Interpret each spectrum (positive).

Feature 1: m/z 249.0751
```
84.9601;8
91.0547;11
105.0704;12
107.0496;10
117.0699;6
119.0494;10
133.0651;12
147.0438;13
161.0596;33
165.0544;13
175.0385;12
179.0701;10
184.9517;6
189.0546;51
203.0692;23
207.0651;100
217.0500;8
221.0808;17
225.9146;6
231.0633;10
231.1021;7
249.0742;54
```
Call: No confident match or formula. Retention time: 2.9 min.

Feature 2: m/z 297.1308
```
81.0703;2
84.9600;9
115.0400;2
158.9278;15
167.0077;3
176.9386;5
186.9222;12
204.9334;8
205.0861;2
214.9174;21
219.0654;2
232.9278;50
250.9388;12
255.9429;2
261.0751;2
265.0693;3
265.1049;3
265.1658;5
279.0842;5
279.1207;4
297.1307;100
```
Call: Unknown. Retention time: 2.9 min.

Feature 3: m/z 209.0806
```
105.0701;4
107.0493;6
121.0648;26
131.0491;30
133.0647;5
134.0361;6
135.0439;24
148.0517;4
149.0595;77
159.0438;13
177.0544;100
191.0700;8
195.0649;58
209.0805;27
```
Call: Fragments: 195.0649 C10H11O4+, 177.0544 C10H9O3+, 149.0595 C9H9O2+, 131.0491 C9H7O+. Composition C11H13O4+; not identified further. Possibly formed in the source. Retention time: 2.8 min.

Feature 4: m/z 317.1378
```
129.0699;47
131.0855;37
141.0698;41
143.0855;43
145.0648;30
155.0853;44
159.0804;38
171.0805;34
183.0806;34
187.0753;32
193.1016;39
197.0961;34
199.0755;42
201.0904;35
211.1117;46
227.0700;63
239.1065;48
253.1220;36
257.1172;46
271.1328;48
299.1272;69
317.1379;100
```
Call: Composition C18H21O5+; not identified further. Retention time: 3.4 min.

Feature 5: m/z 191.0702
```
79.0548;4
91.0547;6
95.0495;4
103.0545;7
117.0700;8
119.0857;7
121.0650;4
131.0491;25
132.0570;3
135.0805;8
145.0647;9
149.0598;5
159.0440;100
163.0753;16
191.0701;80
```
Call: Fragment formulas: 159.0440 C10H7O2+, 131.0491 C9H7O+. Composition C11H11O3+; not identified further. Retention time: 3.3 min.

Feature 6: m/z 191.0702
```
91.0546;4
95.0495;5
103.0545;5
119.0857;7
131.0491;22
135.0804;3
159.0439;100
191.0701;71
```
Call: Assigned ions: 159.0439 C10H7O2+, 131.0491 C9H7O+. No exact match. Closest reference: Sinapyl alcohol, COc1cc(C=CCO)cc(OC)c1O ([M+H-H2O]+ 193.0859), shifted by -2.0157 (-H2). That gives C11H11O3+. The link is tentative. Retention time: 2.9 min.

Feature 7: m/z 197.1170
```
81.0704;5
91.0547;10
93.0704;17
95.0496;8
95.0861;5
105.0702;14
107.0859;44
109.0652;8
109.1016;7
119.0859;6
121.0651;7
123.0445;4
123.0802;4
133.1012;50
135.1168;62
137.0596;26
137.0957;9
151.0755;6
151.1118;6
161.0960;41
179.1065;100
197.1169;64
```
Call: The precursor loses H2O (water) to 179.1065. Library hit: Loliolide; C11H16O3; [M+H]+; CC1(C)CC(O)CC2(C)OC(=O)C=C12. Retention time: 3.4 min.

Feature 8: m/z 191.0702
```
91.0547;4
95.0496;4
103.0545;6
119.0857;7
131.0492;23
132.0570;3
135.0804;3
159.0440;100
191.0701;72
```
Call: Peaks explained: 159.0440 C10H7O2+, 131.0492 C9H7O+. Level 3: related to the [M+H-H2O]+ ion of Sinapyl alcohol, COc1cc(C=CCO)cc(OC)c1O, with -H2 (-2.0157 Da). That gives C11H11O3+. The formula is firmer than the structure. Retention time: 3.0 min.

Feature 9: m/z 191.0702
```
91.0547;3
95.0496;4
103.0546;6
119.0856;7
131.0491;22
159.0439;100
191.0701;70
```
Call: Fragments: 159.0439 C10H7O2+, 131.0491 C9H7O+, 119.0856 C9H11+. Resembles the [M+H-H2O]+ spectrum of Sinapyl alcohol (COc1cc(C=CCO)cc(OC)c1O, m/z 193.0859); the precursor differs by -H2. That gives C11H11O3+. Treat the relationship as a lead only. Retention time: 3.2 min.

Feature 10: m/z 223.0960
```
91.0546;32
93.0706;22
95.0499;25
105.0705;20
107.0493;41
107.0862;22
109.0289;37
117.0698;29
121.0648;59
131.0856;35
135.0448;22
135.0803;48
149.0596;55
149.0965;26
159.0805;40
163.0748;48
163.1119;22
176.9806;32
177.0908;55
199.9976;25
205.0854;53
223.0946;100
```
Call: Peaks explained: 177.0908 C11H13O2+, 149.0596 C9H9O2+, 121.0648 C8H9O+. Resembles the [M+H]+ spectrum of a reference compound (CC(C(=O)O)=C1CCC2(C)CCC(=O)C(C)C2C1=O, m/z 265.1434); the precursor differs by -C3H6. Likely C12H14O4, observed as [M+H]+. The link is tentative. Retention time: 3.1 min.

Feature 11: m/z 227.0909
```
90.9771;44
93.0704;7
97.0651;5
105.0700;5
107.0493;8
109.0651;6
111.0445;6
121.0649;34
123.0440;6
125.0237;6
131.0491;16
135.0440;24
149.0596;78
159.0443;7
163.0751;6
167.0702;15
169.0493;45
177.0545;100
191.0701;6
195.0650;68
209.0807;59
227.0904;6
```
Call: Peaks explained: 195.0650 C10H11O4+, 177.0545 C10H9O3+, 149.0596 C9H9O2+. C11H15O5+; most likely C11H14O5 as [M+H]+. No structure assigned. Class: Prenol lipids. Retention time: 2.8 min.
Structure candidates for C11H14O5 [M+H]+, most likely first: Genipin, COC(=O)C1=COC(O)C2C(CO)=CCC12 (30%); COC1OC=C(C(=O)O)C2CC=C(CO)C12 (6%); COC(=O)C1=COC(O)C2C(C)C(=O)CC12 (in silico) (5%); COC(=O)C1=COC2(O)OCC3CCC1C32 (5%); COC(=O)C1=COC2OCC3C(O)CC1C23 (5%); not listed (49%)

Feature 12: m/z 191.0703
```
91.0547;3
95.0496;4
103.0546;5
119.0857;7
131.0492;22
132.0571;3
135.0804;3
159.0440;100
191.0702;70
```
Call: Fragments: 159.0440 C10H7O2+, 131.0492 C9H7O+, 119.0857 C9H11+, 103.0546 C8H7+. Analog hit: Sinapyl alcohol | COc1cc(C=CCO)cc(OC)c1O | [M+H-H2O]+ | delta -2.0157 | -H2. Ion formula C11H11O3+. The link is tentative. Retention time: 2.8 min.

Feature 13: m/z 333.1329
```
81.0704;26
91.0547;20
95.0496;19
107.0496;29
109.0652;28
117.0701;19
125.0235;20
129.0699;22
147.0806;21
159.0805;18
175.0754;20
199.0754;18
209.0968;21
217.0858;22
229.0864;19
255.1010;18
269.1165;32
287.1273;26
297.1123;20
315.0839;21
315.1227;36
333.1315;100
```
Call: Fragments: 315.1227 C18H19O5+, 269.1165 C17H17O3+, 109.0652 C7H9O+, 107.0496 C7H7O+. Composition C18H21O6+; not identified further. Retention time: 3.2 min.

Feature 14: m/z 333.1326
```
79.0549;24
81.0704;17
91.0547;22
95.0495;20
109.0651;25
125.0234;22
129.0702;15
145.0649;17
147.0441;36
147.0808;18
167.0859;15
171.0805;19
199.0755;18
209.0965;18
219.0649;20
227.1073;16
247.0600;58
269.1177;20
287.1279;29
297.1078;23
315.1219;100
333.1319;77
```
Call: Main product ions: 315.1219 C18H19O5+, 247.0600 C13H11O5+, 147.0441 C9H7O2+. Composition C18H21O6+; not identified further. Retention time: 3.3 min.

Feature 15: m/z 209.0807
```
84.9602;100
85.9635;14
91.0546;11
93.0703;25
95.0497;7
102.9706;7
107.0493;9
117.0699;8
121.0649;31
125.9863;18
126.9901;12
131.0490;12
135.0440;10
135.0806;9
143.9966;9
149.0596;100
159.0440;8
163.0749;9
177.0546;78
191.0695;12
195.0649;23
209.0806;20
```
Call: Main product ions: 177.0546 C10H9O3+, 149.0596 C9H9O2+, 121.0649 C8H9O+. Composition C11H13O4+; not identified further. Retention time: 3.0 min.

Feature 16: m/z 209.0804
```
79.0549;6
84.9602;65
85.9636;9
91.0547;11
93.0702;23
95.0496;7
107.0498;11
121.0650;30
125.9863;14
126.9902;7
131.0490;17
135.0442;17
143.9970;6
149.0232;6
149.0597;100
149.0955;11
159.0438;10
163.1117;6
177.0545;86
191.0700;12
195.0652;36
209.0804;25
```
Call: Assigned ions: 177.0545 C10H9O3+, 149.0597 C9H9O2+. Composition C11H13O4+; not identified further. Retention time: 2.9 min.

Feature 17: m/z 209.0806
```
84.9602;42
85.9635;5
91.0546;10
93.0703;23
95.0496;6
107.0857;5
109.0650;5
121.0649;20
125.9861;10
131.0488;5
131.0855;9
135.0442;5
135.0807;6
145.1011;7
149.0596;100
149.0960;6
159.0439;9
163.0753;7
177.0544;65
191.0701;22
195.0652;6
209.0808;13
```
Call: Fragment formulas: 191.0701 C11H11O3+, 177.0544 C10H9O3+, 149.0596 C9H9O2+, 121.0649 C8H9O+, 93.0703 C7H9+, 91.0546 C7H7+. Composition C11H13O4+; not identified further. Retention time: 3.3 min.

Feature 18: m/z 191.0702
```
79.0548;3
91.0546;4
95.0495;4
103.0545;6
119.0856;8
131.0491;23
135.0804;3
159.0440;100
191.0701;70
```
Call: Fragments: 159.0440 C10H7O2+, 131.0491 C9H7O+, 119.0856 C9H11+. Level 3: related to the [M+H-H2O]+ ion of Sinapyl alcohol, COc1cc(C=CCO)cc(OC)c1O, with -H2 (-2.0157 Da). That gives C11H11O3+. The link is tentative. Retention time: 3.1 min.

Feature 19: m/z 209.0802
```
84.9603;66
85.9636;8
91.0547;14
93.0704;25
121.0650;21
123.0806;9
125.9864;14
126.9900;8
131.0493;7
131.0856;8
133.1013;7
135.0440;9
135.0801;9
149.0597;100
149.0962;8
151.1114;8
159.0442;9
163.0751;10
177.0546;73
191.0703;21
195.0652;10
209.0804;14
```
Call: Composition C11H13O4+; not identified further. Retention time: 3.3 min.

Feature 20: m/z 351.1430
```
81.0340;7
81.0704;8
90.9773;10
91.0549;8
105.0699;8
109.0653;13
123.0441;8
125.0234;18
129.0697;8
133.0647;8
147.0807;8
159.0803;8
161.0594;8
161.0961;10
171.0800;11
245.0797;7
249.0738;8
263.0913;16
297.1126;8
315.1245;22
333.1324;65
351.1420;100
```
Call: Main product ions: 333.1324 C18H21O6+, 315.1245 C18H19O5+, 263.0913 C14H15O5+, 125.0234 C6H5O3+. C18H23O7+; most likely C18H22O7 as [M+H]+. No structure assigned. Retention time: 3.1 min.

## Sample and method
Species: Stachytarpheta cayennensis
Instrument: Q Exactive
Sample metadata: material: plant; method: C18 reverse phase, positive mode, Q Exactive; extract: methanol-water (4:1); latitude and longitude as deposited: 21.64 N, 158.07 W
Study: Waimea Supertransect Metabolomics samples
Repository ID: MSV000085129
